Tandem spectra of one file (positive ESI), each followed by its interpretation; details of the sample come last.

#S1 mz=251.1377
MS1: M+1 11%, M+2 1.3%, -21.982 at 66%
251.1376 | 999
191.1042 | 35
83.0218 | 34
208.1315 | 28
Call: Ion C11H20N2NaO3+, likely [M+Na]+ of C11H20N2O3; structure open. RT = 26 s CE 30.
Peaks: 251.1376 C11H20N2NaO3+ (precursor) | 208.1315 C10H19NNaO2+ (HNCO lost) | 191.1042 C10H16NaO2+ (CH4N2O lost)

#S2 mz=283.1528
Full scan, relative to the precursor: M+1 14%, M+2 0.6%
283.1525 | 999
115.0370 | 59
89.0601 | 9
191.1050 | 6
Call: Ion C13H24NaO5+, likely [M+Na]+ of C13H24O5; structure open. RT = 26 s CE 30.
Peaks: 283.1525 C13H24NaO5+ (precursor) | 191.1050 C10H16NaO2+ (C3H8O3 lost) | 115.0370 C3H8NaO3+ (C10H16O2 lost) | 89.0601 C4H9O2+ (C9H15NaO3 lost)

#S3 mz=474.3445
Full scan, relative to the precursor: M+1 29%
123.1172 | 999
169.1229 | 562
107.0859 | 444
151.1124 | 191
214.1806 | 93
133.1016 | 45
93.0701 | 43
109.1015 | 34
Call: Precursor ion composition C25H48NO7+; no structure assigned. RT = 32 s CE 30.
Peaks: 214.1806 C12H24NO2+ | 169.1229 C10H17O2+ | 151.1124 C10H15O+ | 133.1016 C10H13+ | 123.1172 C9H15+ | 107.0859 C8H11+ | 93.0701 C7H9+

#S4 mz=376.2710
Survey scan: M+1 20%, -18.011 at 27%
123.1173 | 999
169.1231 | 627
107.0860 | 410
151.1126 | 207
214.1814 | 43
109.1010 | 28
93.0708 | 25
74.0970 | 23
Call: Ion formula C19H38NO6+; adduct and structure open. RT = 33 s CE 30.
Peaks: 214.1814 C12H24NO2+ (C7H14O4 lost) | 169.1231 C10H17O2+ | 151.1126 C10H15O+ | 123.1173 C9H15+ | 107.0860 C8H11+

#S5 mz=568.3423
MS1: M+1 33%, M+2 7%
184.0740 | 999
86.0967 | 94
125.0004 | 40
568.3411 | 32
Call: C30H50NO7P, seen as [M+H]+: LPC 22:6. Belongs to lysophosphatidylcholine. RT = 63 s CE 30.
Peaks: 568.3411 C30H51NO7P+ (precursor) | 184.0740 C5H15NO4P+ | 125.0004 C2H6O4P+ | 86.0967 C5H12N+

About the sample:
MS platform: Thermo Q Exactive Plus Orbitrap
Run type: pooled QC
Method: CSH, positive mode
Sample: material: Jejunum
Dataset: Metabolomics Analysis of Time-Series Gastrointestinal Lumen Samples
